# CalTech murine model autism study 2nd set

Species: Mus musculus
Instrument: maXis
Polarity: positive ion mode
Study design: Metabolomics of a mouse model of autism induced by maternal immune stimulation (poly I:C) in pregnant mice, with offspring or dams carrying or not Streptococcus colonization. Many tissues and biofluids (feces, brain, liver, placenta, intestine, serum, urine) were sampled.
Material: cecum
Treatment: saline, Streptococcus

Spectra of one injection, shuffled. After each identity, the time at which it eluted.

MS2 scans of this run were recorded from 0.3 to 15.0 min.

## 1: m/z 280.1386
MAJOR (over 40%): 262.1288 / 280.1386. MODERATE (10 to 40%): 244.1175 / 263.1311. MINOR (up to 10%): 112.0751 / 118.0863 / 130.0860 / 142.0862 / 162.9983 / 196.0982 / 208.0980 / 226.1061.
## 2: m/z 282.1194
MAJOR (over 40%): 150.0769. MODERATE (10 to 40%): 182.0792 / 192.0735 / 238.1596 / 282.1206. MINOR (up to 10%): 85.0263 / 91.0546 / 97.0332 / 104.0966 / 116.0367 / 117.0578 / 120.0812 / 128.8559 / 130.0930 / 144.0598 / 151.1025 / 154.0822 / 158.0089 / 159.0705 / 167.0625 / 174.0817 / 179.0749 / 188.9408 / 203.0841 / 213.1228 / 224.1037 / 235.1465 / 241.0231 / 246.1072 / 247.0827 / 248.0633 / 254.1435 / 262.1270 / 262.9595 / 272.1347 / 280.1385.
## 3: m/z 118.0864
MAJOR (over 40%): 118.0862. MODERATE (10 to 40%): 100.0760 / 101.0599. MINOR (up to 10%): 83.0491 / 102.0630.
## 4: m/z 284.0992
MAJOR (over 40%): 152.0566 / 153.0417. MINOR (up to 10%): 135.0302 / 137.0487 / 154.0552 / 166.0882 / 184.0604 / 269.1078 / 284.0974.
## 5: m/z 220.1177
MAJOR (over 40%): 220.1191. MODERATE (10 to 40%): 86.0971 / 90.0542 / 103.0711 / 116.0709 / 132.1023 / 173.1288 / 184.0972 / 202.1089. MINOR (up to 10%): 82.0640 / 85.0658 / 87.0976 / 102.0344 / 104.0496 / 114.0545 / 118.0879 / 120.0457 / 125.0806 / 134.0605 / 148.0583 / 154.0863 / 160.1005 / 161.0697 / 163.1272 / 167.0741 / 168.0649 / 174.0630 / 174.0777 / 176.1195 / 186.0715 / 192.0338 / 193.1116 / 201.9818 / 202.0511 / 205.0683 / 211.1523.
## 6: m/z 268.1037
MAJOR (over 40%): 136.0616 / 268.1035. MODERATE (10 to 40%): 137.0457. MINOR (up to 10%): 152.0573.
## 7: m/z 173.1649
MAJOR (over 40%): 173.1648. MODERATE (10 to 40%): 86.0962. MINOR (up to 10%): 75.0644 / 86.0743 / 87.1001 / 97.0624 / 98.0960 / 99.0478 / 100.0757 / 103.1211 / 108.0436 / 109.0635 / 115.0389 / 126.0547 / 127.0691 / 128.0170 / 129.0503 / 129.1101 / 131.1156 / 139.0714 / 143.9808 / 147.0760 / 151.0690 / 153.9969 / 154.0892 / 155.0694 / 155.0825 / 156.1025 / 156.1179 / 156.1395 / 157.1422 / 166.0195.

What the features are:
1 (280.1386): Likely formula C11H21NO7 ([M+H]+, ion C11H22NO7+). Likely class: Carboxylic acids and derivatives. Confidence 0.92. RT = 0.4 min.
Structure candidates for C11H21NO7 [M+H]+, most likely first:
  CC(C)C(NCC(=O)C(O)C(O)C(O)CO)C(=O)O 10%
  N-(1-Deoxy-1-fructosyl)valine, CC(C)C(NCC1(O)OC(CO)C(O)C1O)C(=O)O 8%
  N-(1-deoxy-fructopyranos-1-yl)-valine betaine, CC(C)C(NCC1(O)OCC(O)C(O)C1O)C(=O)O 8%
  other 74%
Annotated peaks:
  118.0863: C5H12NO2+ (loss of C6H10O5)
  130.0860: C6H12NO2+ (loss of C5H10O5)
  142.0862: C7H12NO2+ (loss of C4H10O5)
  196.0982: C10H14NO3+ (loss of CH8O4)
  208.0980: C11H14NO3+ (loss of H8O4)
  244.1175: C11H18NO5+ (loss of 2 H2O)
  262.1288: C11H20NO6+ (loss of H2O)
  280.1386: C11H22NO7+ precursor
2 (282.1194): Composition C11H16N5O4+; not identified further. Confidence 0.93. RT = 1.2 min.
Annotated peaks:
  91.0546: C7H7+ (loss of C4H9N5O4)
  120.0812: C8H10N+ (loss of C3H6N4O4)
  154.0822: C3H12N3O4+ (loss of C8H4N2)
  182.0792: C7H10N4O2+•
  224.1037: C10H14N3O3+ (loss of CH2N2O)
  247.0827: C11H11N4O3+ (loss of H2O + NH3)
  282.1206: C11H16N5O4+ precursor
3 (118.0864): Composition C5H12NO2+; not identified further. RT = 0.4 min.
Annotated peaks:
  83.0491: C5H7O+ (loss of H2O + NH3)
  100.0760: C5H10NO+ (loss of H2O)
  101.0599: C5H9O2+ (loss of NH3)
  118.0862: C5H12NO2+ precursor
4 (284.0992): Likely formula C10H13N5O5 ([M+H]+, ion C10H14N5O5+). Likely class: Purine nucleosides. RT = 0.6 min.
Structure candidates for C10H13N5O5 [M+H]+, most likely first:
  Guanosine, Nc1nc2c(ncn2C2OC(CO)C(O)C2O)c(=O)[nH]1 41%
  other 59%
Annotated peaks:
  152.0566: C5H6N5O+ (loss of C5H8O4)
  153.0417: C5H5N4O2+ (loss of C5H9NO3)
  284.0974: C10H14N5O5+ precursor
5 (220.1177): Likely formula C9H17NO5 ([M+H]+, ion C9H18NO5+). Confidence 0.83. RT = 0.5 min.
Structure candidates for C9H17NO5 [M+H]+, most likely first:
  pantothenic acid, CC(C)(CO)C(O)C(=O)NCCC(=O)O 34%
  Hyacinthacine c4, CC1C(O)C(O)C2C(O)C(O)C(CO)N12 9%
  CC1(O)CN2CC(O)C(O)C2C(O)C1O 6%
  other 51%
Annotated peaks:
  82.0640: C5H8N+ (loss of C4H10O5)
  85.0658: C5H9O+ (loss of C4H9NO4)
  86.0971: C5H12N+ (loss of C4H6O5)
  90.0542: C3H8NO2+ (loss of C6H10O3)
  102.0344: C7H4N+ (loss of C2H14O5)
  104.0496: C7H6N+ (loss of C2H12O5)
  114.0545: C5H8NO2+ (loss of C4H10O3)
  116.0709: C5H10NO2+ (loss of C4H8O3)
  120.0457: C7H6NO+ (loss of C2H12O4)
  132.1023: C6H14NO2+ (loss of C3H4O3)
  134.0605: C8H8NO+ (loss of CH10O4)
  154.0863: C8H12NO2+ (loss of CH6O3)
  168.0649: C8H10NO3+ (loss of CH8O2)
  174.0777: C7H12NO4+ (loss of C2H6O)
  184.0972: C9H14NO3+ (loss of 2 H2O)
  202.1089: C9H16NO4+ (loss of H2O)
  220.1191: C9H18NO5+ precursor
6 (268.1037): Best structure, with high confidence: Adenosine, Nc1ncnc2c1ncn2C1OC(CO)C(O)C1O (C10H13N5O4, [M+H]+). Likely class: Purine nucleosides. Confidence 0.92. RT = 0.6 min.
Structure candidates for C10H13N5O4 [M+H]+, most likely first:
  Adenosine, Nc1ncnc2c1ncn2C1OC(CO)C(O)C1O 92%
  other 8%
Annotated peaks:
  136.0616: C5H6N5+ protonated adenine
  137.0457: C5H5N4O+ (loss of C5H9NO3)
  152.0573: C5H6N5O+ (loss of C5H8O3)
  268.1035: C10H14N5O4+ precursor
7 (173.1649): Likely formula C9H20N2O ([M+H]+, ion C9H21N2O+). RT = 0.9 min.
Annotated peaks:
  86.0962: C5H12N+ (loss of C4H9NO)
  98.0960: C6H12N+ (loss of C3H9NO)
  100.0757: C5H10NO+ (loss of C4H11N)
  156.1395: C9H18NO+ (loss of NH3)
  173.1648: C9H21N2O+ precursor
